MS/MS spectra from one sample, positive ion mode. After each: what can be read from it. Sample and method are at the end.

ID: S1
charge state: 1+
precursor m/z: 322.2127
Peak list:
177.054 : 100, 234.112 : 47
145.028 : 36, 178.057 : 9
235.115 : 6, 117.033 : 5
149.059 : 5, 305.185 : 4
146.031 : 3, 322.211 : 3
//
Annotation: Peaks explained: 305.185 C17H25N2O3+, 234.112 C13H16NO3+, 177.054 C10H9O3+, 149.059 C9H9O2+, 145.028 C9H5O2+, 117.033 C8H5O+. Likely formula C17H27N3O3 ([M+H]+, ion C17H28N3O3+). Confidence 0.98. It comes off at 43 s.
Possible structures for C17H27N3O3 [M+H]+ (probability): 36% COc1cc(C=CC(=O)NCCCCNCCCN)ccc1O; 13% COc1cc(C=CC(=O)NCCCNCCCCN)ccc1O (in silico); 51% not listed

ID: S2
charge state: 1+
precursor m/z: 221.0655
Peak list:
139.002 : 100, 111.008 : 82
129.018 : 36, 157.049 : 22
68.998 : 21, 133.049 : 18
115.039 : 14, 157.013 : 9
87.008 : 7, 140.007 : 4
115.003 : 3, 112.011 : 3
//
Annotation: Fragment formulas: 129.018 C5H5O4+, 111.008 C5H3O3+. Likely formula C8H12O7 ([M+H]+, ion C8H13O7+). Confidence 1.00. It comes off at 51 s.
Possible structures for C8H12O7 [M+H]+ (probability): 40% 2-(2-ethoxy-2-oxoethyl)-2-hydroxybutanedioic acid, CCOC(=O)CC(O)(CC(=O)O)C(=O)O; 4% Citronensauredimethylester, COC(=O)CC(O)(CC(=O)OC)C(=O)O; 3% 3-ethoxycarbonyl-3-hydroxypentanedioic acid, CCOC(=O)C(O)(CC(=O)O)CC(=O)O; 53% not listed

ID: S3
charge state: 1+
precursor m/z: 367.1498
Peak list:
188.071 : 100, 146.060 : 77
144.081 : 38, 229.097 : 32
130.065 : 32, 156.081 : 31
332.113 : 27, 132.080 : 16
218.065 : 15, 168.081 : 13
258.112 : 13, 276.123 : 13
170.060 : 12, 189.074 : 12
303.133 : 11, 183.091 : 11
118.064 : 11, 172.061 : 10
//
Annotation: Peaks explained: 229.097 C13H13N2O2+, 188.071 C11H10NO2+, 146.060 C9H8NO+, 144.081 C10H10N+. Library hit: 1-beta-D-Glucopyranosyl-L-tryptophan; C17H22N2O7; [M+H]+; NC(Cc1cn(C2OC(CO)C(O)C(O)C2O)c2ccccc12)C(=O)O. It comes off at 52 s.

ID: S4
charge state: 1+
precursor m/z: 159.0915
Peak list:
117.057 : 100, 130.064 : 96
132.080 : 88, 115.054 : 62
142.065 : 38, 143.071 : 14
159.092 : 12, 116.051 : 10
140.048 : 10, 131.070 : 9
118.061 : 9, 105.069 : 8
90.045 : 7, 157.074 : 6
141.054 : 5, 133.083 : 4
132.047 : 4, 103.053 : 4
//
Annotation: Assigned ions: 132.080 C9H10N+, 130.064 C9H8N+, 115.054 C9H7+. Likely formula C10H10N2 ([M+H]+, ion C10H11N2+). Class: Indoles and derivatives. Confidence 0.94. It comes off at 56 s.
Possible structures for C10H10N2 [M+H]+ (probability): 39% 1,2,3,4-tetrahydropyrrolo[2,3-b]indole, c1ccc2c3c([nH]c2c1)NCC3; 10% 3-(aziridin-2-yl)-1H-indole, c1ccc2c(C3CN3)c[nH]c2c1; 6% 2-(1H-indol-3-yl)ethanimine, N=CCc1c[nH]c2ccccc12; 45% not listed

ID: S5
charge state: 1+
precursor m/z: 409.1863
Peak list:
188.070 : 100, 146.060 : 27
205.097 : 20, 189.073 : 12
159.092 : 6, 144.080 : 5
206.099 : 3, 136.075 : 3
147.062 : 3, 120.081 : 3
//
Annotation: Fragment formulas: 188.070 C11H10NO2+, 146.060 C9H8NO+. Composition C22H25N4O4+; not identified further. Confidence 0.99. It comes off at 57 s.
Possible structures for C11H12N2O2 [2M+H]+ (probability): 30% Tryptophan, NC(Cc1c[nH]c2ccccc12)C(=O)O; 70% not listed

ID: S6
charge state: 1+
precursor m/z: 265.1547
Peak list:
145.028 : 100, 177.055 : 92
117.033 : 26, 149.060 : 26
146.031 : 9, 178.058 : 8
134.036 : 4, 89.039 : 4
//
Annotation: Assigned ions: 177.055 C10H9O3+, 149.060 C9H9O2+, 145.028 C9H5O2+, 117.033 C8H5O+. Neutral formula C14H20N2O3 ([M+H]+); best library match Feruloylputrescine, SMILES COc1cc(C=CC(=O)NCCCCN)ccc1O. Isomers are not excluded. It comes off at 67 s.

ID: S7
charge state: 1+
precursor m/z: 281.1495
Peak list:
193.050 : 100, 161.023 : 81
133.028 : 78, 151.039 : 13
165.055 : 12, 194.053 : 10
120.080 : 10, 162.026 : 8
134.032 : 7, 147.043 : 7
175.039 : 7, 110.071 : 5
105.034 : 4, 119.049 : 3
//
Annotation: Fragments: 193.050 C10H9O4+, 133.028 C8H5O2+. Likely formula C14H20N2O4 ([M+H]+, ion C14H21N2O4+). Confidence 0.99. It comes off at 68 s.
Possible structures for C14H20N2O4 [M+H]+ (probability): 18% COc1cc(C=CC(=O)NCCCCN)cc(O)c1O (in silico); 82% not listed

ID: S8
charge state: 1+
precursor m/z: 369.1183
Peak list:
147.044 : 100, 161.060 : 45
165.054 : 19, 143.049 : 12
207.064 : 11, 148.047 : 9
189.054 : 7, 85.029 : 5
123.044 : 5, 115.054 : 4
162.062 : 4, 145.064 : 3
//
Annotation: Main product ions: 161.060 C10H9O2+, 147.044 C9H7O2+. Tentative composition C17H21O9+. Confidence 0.62. It comes off at 79 s.

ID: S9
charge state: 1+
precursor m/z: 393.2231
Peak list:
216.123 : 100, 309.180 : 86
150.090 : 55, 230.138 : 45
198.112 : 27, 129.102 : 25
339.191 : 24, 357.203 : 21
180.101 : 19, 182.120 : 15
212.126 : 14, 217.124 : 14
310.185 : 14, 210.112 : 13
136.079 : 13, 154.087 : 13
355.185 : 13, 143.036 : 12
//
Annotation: Fragments: 309.180 C16H25N2O4+, 230.138 C11H20NO4+, 216.123 C10H18NO4+, 150.090 C9H12NO+. Likely formula C17H32N2O8 ([M+H]+, ion C17H33N2O8+). Confidence 0.95. It comes off at 80 s.

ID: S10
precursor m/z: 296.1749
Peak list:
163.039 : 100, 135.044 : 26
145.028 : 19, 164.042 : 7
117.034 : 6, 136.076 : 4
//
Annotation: Unknown. It comes off at 81 s.

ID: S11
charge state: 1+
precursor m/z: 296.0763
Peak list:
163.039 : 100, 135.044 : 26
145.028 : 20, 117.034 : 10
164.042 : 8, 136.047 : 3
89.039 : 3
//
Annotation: Peaks explained: 163.039 C9H7O3+, 135.044 C8H7O2+. Composition C13H14NO7+; not identified further. Confidence 1.00. It comes off at 81 s.

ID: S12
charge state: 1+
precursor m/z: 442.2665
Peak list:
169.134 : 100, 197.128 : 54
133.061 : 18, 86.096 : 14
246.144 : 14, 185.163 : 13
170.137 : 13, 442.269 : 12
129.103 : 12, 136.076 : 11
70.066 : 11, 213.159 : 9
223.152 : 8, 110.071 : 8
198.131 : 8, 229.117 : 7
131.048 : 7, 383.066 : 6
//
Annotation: Fragments: 246.144 C10H20N3O4+, 197.128 C10H17N2O2+, 169.134 C9H17N2O+, 133.061 C4H9N2O3+, 129.103 C6H13N2O+, 86.096 C5H12N+. Likely formula C20H35N5O6 ([M+H]+, ion C20H36N5O6+). Confidence 0.92. It comes off at 92 s.
Possible structures for C20H35N5O6 [M+H]+ (probability): 7% CC(C)CC(NC(=O)C(NC(=O)C1CCCN1)C(C)C)C(=O)NC(CC(N)=O)C(=O)O (in silico); 6% CCC(C)C(NC(=O)C(NC(=O)C1CCCN1)C(C)C)C(=O)NC(CC(N)=O)C(=O)O (in silico); 87% not listed

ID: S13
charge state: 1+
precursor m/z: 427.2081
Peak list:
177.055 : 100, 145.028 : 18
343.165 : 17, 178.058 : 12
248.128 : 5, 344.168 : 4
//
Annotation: Peaks explained: 177.055 C10H9O3+, 145.028 C9H5O2+. Likely formula C20H30N2O8 ([M+H]+, ion C20H31N2O8+). Confidence 0.95. It comes off at 102 s.
Possible structures for C20H30N2O8 [M+H]+ (probability): 21% COc1cc(C=CC(=O)NCCCCNCC(=O)C(O)C(O)C(O)CO)ccc1O (in silico); 79% not listed

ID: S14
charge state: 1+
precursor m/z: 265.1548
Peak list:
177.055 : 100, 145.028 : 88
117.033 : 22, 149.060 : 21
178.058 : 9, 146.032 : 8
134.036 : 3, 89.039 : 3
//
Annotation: Main product ions: 177.055 C10H9O3+, 149.060 C9H9O2+, 145.028 C9H5O2+, 117.033 C8H5O+. Neutral formula C14H20N2O3 ([M+H]+); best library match Feruloylputrescine, SMILES COc1cc(C=CC(=O)NCCCCN)ccc1O. Isomers are not excluded. It comes off at 104 s.

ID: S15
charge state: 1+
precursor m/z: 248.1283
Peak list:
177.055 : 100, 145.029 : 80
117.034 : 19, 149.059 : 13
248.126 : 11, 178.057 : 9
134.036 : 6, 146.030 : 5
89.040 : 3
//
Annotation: Composition C14H18NO3+; not identified further. Confidence 1.00. It comes off at 105 s.

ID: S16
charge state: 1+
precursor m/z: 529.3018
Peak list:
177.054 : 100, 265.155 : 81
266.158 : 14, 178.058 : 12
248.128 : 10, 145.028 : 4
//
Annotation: Peaks explained: 265.155 C14H21N2O3+, 248.128 C14H18NO3+, 177.054 C10H9O3+. Composition C28H41N4O6+; not identified further. Confidence 0.99. It comes off at 107 s.

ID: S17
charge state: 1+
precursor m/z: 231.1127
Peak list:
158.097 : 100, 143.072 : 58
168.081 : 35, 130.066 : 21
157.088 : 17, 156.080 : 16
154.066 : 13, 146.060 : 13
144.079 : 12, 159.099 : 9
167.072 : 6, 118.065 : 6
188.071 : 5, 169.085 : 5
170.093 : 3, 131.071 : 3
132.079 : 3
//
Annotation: Fragment formulas: 168.081 C12H10N+, 158.097 C11H12N+. [M+H]+ of Tetrahydroharman-3-carboxylic acid (C13H14N2O2); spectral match. CC1NC(C(=O)O)Cc2c1[nH]c1ccccc21 A positional isomer or stereoisomer could give the same spectrum. It comes off at 111 s.

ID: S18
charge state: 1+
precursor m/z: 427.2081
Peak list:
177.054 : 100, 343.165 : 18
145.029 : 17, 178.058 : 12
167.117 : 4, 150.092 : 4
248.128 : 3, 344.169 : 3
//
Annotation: Fragment formulas: 343.165 C19H23N2O4+, 177.054 C10H9O3+, 145.029 C9H5O2+. Likely formula C20H30N2O8 ([M+H]+, ion C20H31N2O8+). Confidence 0.95. It comes off at 135 s.
Possible structures for C20H30N2O8 [M+H]+ (probability): 21% COc1cc(C=CC(=O)NCCCCNCC(=O)C(O)C(O)C(O)CO)ccc1O (in silico); 79% not listed

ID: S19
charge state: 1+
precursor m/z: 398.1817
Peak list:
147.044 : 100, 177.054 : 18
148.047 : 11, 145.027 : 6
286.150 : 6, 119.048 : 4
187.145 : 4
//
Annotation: Fragments: 177.054 C10H9O3+, 147.044 C9H7O2+, 119.048 C8H7O+. Composition C19H28NO8+; not identified further. Confidence 0.99. It comes off at 136 s.

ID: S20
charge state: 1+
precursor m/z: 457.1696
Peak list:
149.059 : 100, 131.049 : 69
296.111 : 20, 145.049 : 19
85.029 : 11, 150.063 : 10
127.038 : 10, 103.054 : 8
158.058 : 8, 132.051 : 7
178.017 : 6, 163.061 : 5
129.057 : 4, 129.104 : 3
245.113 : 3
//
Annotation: Assigned ions: 149.059 C9H9O2+, 145.049 C6H9O4+, 131.049 C9H7O+, 85.029 C4H5O2+. Composition C21H29O11+; not identified further. Confidence 0.91. It comes off at 141 s.

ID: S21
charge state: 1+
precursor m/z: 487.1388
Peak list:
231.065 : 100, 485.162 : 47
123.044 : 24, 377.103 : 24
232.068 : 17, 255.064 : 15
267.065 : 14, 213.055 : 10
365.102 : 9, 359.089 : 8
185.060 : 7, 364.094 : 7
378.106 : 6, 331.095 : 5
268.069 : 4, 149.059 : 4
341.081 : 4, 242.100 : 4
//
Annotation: Fragment formulas: 231.065 C13H11O4+, 123.044 C7H7O2+. Likely formula C28H22O8 ([M+H]+, ion C28H23O8+). Confidence 0.94. It comes off at 142 s.

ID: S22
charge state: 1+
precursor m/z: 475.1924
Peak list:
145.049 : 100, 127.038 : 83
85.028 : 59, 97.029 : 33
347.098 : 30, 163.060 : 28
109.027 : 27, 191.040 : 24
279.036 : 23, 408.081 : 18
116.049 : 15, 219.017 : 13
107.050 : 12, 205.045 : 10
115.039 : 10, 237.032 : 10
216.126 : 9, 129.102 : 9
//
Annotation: Peaks explained: 145.049 C6H9O4+, 127.038 C6H7O3+. [M+NH4]+ of C20H27NO11: amygdalin, N#CC(OC1OC(COC2OC(CO)C(O)C(O)C2O)C(O)C(O)C1O)c1ccccc1, or an isomer much like it. Class: Organooxygen compounds. Confidence 0.93. It comes off at 146 s.
Possible structures for C20H27NO11 [M+NH4]+ (probability): 45% amygdalin, N#CC(OC1OC(COC2OC(CO)C(O)C(O)C2O)C(O)C(O)C1O)c1ccccc1; 4% Eucalyptosin A, N#CC(OC1OC(CO)C(O)C(O)C1OC1OC(CO)C(O)C(O)C1O)c1ccccc1; 4% N#CC(OC1OC(CO)C(OC2OC(CO)C(O)C(O)C2O)C(O)C1O)c1ccccc1; 47% not listed

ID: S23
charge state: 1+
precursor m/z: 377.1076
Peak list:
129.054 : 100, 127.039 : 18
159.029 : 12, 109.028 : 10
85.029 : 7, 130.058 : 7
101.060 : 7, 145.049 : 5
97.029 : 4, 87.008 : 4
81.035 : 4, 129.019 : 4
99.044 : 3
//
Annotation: Peaks explained: 159.029 C6H7O5+, 129.054 C6H9O3+, 127.039 C6H7O3+, 109.028 C6H5O2+, 101.060 C5H9O2+, 85.029 C4H5O2+. Composition C15H21O11+; not identified further. Confidence 0.99. It comes off at 153 s.

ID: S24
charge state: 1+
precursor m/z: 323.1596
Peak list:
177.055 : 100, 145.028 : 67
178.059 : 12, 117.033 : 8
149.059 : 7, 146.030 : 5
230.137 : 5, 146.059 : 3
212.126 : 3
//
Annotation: Fragment formulas: 177.055 C10H9O3+, 149.059 C9H9O2+, 145.028 C9H5O2+, 117.033 C8H5O+. Likely formula C16H22N2O5 ([M+H]+, ion C16H23N2O5+). Confidence 0.98. It comes off at 160 s.
Possible structures for C16H22N2O5 [M+H]+ (probability): 12% Feruloyl lysine, COc1cc(C=CC(=O)NCCCCC(N)C(=O)O)ccc1O (in silico); 3% COc1cc(C=CC(=O)NC(CCCCN)C(=O)O)ccc1O (in silico); 85% not listed

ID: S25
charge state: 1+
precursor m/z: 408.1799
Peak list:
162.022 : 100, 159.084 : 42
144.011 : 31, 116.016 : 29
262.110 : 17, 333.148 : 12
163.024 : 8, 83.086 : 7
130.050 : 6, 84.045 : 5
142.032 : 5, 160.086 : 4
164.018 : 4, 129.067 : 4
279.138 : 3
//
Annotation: Peaks explained: 162.022 C5H8NO3S+, 159.084 C8H15OS+. Likely formula C16H29N3O7S ([M+H]+, ion C16H30N3O7S+). Confidence 0.98. It comes off at 169 s.
Possible structures for C16H29N3O7S [M+H]+ (probability): 30% CCCC(CCO)SCC(NC(=O)CCC(N)C(=O)O)C(=O)NCC(=O)O; 70% not listed

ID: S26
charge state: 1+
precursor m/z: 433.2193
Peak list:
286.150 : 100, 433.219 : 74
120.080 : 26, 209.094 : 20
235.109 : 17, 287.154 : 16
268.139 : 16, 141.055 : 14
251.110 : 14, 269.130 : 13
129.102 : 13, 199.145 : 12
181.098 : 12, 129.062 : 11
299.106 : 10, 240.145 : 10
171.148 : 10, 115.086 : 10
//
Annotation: Fragments: 286.150 C11H20N5O4+, 251.110 C6H15N6O5+, 141.055 C7H9O3+, 120.080 C8H10N+. Likely formula C20H28N6O5 ([M+H]+, ion C20H29N6O5+). Confidence 0.92. It comes off at 172 s.
Possible structures (probability): 14% N=C(N)NCCCC(NC(=O)C1CCC(=O)N1)C(=O)NC(Cc1ccccc1)C(=O)O as [M+H]+ (in silico); 4% Glu-Arg-Phe, NC(N)=NCCCC(NC(=O)C(N)CCC(=O)O)C(=O)NC(Cc1ccccc1)C(=O)O as [M+H-H2O]+; 82% not listed

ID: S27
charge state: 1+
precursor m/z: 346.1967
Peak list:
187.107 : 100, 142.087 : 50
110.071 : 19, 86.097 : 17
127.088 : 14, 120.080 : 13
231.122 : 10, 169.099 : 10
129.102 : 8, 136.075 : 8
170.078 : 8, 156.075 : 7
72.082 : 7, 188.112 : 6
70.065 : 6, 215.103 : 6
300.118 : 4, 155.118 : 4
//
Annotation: Main product ions: 187.107 C8H15N2O3+, 142.087 C7H12NO2+. Likely formula C15H27N3O6 ([M+H]+, ion C15H28N3O6+). Confidence 0.95. It comes off at 173 s.
Possible structures for C15H27N3O6 [M+H]+ (probability): 17% Asp-Val-Leu, CC(C)CC(NC(=O)C(NC(=O)C(N)CC(=O)O)C(C)C)C(=O)O; 8% Asp-Val-Ile, CCC(C)C(NC(=O)C(NC(=O)C(N)CC(=O)O)C(C)C)C(=O)O; 75% not listed

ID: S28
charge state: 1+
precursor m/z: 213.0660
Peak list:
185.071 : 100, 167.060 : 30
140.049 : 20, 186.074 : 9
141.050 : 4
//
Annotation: Main product ions: 185.071 C11H9N2O+, 167.060 C11H7N2+. Likely formula C12H8N2O2 ([M+H]+, ion C12H9N2O2+). Confidence 1.00. It comes off at 177 s.
Possible structures for C12H8N2O2 [M+H]+ (probability): 24% 9H-pyrido[3,4-b]indole-3-carboxylic acid, O=C(O)c1cc2c(cn1)[nH]c1ccccc12; 5% 1,6-Phenazinediol, O=c1cccc2[nH]c3c(O)cccc3nc1-2; 71% not listed

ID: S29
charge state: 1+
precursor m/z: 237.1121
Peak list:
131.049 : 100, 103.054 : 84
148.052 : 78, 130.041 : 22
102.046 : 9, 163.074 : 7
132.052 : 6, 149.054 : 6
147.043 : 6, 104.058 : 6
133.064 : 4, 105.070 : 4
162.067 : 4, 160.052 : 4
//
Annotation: Fragments: 147.043 C9H7O2+, 131.049 C9H7O+, 103.054 C8H7+. Composition C13H17O4+; not identified further. Confidence 1.00. It comes off at 178 s.

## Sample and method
Source given for the study: food metagenome
Instrument: maXis
Sample: method: dilution 1x; material: Frederick (purple) passion fruit
Dataset: GFOP - subsets - Qemistree
Repository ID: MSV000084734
